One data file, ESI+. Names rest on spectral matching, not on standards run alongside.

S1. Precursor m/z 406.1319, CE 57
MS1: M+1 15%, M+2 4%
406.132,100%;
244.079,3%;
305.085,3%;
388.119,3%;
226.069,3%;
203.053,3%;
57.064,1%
Neutral formula C14H25NO11 ([M+Na]+); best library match Gal.beta.1-4GlcNAc, SMILES CC(=O)NC1C(O)OC(CO)C(OC2OC(CO)C(O)C(O)C2O)C1O. Could also be Glycan Lacto-N-biose (CC(=O)NC1C(O)OC(CO)C(O)C1OC1OC(CO)C(O)C(O)C1O). RT 502 s.

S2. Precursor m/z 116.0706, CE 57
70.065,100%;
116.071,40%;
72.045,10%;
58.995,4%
Peaks explained: 72.045 C3H6NO+, 70.065 C4H8N+. The ion is C5H10NO2+. May be an in-source fragment. RT 503 s.

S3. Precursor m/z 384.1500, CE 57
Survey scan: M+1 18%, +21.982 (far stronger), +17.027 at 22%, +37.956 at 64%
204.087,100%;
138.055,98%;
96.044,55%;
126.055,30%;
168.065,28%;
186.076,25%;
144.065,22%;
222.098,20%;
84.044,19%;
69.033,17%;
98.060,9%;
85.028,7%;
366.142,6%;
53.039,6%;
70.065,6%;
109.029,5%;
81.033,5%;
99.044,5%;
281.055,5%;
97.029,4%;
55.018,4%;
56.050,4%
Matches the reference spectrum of Gal.beta.1-4GlcNAc. Formula C14H25NO11, ion [M+H]+, structure O(C1OC(CO)C(O)C(O)C1O)C1C(CO)OC(O)C(NC(C)=O)C1O. A positional isomer or stereoisomer could give the same spectrum. RT 503 s.

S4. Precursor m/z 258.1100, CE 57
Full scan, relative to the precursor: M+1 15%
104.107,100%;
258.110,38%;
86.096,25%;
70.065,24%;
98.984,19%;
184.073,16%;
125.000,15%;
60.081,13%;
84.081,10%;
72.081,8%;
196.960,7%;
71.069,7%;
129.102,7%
Losses: C3H6O2 (methyl acetate or propionic acid) to 184.073. Marker ions: 184.073 phosphocholine head group, 104.107 choline. Putatively Glycero-3-phosphocholine (C8H20NO6P, [M+H]+): C[N+](C)(C)CCOP(=O)([O-])OCC(O)CO. RT 504 s.

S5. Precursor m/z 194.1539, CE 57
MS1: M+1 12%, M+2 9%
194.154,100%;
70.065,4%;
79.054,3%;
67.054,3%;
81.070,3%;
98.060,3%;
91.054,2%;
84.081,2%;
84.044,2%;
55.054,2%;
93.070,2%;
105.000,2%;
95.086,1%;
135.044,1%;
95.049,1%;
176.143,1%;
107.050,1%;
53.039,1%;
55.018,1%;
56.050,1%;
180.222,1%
Ion C12H20NO+, likely [M+H]+ of C12H19NO; structure open. RT 505 s.
Structure candidates for C12H19NO [M+H]+, most likely first: 15% 1-azatricyclo[7.3.1.05,13]tridecan-2-one, O=C1CCC2CCCC3CCCN1C32 | 6% 4-methyl-9-azatricyclo[7.3.0.03,5]dodecan-8-one, CC1C2CCC(=O)N3CCCC3CC12 | 5% C=CCC1CCCC(=O)N2CCCC12 | 74% other

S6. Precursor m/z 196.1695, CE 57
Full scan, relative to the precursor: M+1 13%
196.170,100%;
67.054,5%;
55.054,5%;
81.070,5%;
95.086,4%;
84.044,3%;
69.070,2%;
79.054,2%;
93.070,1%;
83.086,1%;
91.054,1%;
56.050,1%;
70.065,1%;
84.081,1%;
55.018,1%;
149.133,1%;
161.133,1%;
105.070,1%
The ion is C12H22NO+. RT 506 s.

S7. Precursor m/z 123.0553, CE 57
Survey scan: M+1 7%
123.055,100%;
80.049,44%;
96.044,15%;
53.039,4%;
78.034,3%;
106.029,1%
Fragments: 96.044 C5H6NO+, 80.049 C5H6N+, 78.034 C5H4N+, 53.039 C4H5+. [M+H]+ of Nicotinamide (C6H6N2O); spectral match. N=C(O)c1cccnc1 Isomers are not excluded. RT 506 s.

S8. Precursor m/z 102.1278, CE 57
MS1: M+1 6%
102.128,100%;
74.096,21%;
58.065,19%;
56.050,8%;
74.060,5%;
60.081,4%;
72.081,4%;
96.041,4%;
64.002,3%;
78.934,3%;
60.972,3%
The ion is C6H16N+. RT 506 s.

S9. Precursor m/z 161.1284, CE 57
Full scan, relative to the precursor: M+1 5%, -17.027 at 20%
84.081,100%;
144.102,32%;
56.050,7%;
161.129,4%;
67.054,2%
The ion is C7H17N2O2+. RT 507 s.

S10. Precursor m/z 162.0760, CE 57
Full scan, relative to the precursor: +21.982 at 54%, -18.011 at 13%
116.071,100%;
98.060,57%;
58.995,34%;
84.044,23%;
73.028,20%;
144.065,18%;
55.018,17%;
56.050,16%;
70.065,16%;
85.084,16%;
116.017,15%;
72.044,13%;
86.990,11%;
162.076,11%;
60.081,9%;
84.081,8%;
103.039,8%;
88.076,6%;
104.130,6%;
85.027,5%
Ion C6H12NO4+, likely [M+H]+ of C6H11NO4; structure open. Class: Carboxylic acids and derivatives. RT 508 s.

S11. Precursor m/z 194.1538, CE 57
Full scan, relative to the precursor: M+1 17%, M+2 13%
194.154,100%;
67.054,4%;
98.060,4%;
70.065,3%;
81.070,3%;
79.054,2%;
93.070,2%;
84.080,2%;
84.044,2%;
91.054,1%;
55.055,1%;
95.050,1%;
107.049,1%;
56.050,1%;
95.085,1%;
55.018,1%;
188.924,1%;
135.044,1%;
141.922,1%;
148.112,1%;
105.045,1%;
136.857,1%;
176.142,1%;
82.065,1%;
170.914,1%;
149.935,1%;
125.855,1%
Fragments: 98.060 C5H8NO+, 93.070 C7H9+, 81.070 C6H9+, 79.054 C6H7+, 70.065 C4H8N+, 67.054 C5H7+. Ion C12H20NO+, likely [M+H]+ of C12H19NO; structure open. RT 510 s.
Structure candidates for C12H19NO [M+H]+, most likely first: 15% 1-azatricyclo[7.3.1.05,13]tridecan-2-one, O=C1CCC2CCCC3CCCN1C32 | 6% 4-methyl-9-azatricyclo[7.3.0.03,5]dodecan-8-one, CC1C2CCC(=O)N3CCCC3CC12 | 5% C=CCC1CCCC(=O)N2CCCC12 | 74% other

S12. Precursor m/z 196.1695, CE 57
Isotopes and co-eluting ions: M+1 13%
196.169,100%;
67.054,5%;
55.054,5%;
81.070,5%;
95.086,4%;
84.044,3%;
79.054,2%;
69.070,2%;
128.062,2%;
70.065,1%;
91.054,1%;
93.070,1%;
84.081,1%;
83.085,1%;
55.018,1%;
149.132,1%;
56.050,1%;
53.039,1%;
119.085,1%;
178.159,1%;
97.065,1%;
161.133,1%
Peaks explained: 67.054 C5H7+, 55.054 C4H7+. Ion C12H22NO+, likely [M+H]+ of C12H21NO; structure open. RT 510 s.
Structure candidates for C12H21NO [M+H]+, most likely first: 16% 5-[(E)-oct-1-enyl]pyrrolidin-2-one, CCCCCCC=CC1CCC(=O)N1 | 84% other

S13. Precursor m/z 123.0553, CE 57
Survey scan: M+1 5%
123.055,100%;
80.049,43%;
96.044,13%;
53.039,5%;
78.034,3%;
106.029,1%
Neutral formula C6H6N2O ([M+H]+); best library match Nicotinamide, SMILES N=C(O)c1cccnc1. RT 511 s.

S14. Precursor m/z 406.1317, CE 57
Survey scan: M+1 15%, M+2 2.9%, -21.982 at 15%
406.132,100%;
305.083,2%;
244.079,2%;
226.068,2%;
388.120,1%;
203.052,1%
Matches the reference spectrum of Gal.beta.1-4GlcNAc. Formula C14H25NO11, ion [M+Na]+, structure CC(=O)NC1C(O)OC(CO)C(OC2OC(CO)C(O)C(O)C2O)C1O. Could also be Glycan Lacto-N-biose (CC(=O)NC1C(O)OC(CO)C(O)C1OC1OC(CO)C(O)C(O)C1O). RT 511 s.

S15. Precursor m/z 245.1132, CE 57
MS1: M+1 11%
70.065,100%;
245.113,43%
The ion is C10H17N2O5+. RT 512 s.
Structure candidates for C10H16N2O5 [M+H]+, most likely first: 12% Prolylglutamic acid, O=C(O)CCC(NC(=O)C1CCCN1)C(=O)O | 88% other

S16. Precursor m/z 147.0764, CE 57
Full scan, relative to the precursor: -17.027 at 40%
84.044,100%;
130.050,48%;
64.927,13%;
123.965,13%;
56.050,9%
The ion is C5H11N2O3+. RT 512 s.

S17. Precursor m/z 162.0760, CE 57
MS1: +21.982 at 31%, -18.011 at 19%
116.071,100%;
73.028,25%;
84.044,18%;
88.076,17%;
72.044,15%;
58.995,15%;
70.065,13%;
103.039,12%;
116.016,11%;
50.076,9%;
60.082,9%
Fragment formulas: 116.071 C5H10NO2+, 84.044 C4H6NO+, 73.028 C3H5O2+. Ion C6H12NO4+, likely [M+H]+ of C6H11NO4; structure open. RT 512 s.

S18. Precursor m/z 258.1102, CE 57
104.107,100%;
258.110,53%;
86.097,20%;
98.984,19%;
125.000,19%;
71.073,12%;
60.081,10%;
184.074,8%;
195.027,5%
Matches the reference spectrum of Glycero-3-phosphocholine. Formula C8H20NO6P, ion [M+H]+, structure C[N+](C)(C)CCOP(=O)([O-])OCC(O)CO. RT 512 s.

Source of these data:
Source: Homo sapiens; Rickettsia parkeri
Mass spectrometer: Thermo Q Exactive HF hybrid Orbitrap
Time: 4 days
Treatment: Rickettsia parkeri infection
Material: A549 cells
Strain: A549
Sample: genotype: Rickettsia parkeri & human
Data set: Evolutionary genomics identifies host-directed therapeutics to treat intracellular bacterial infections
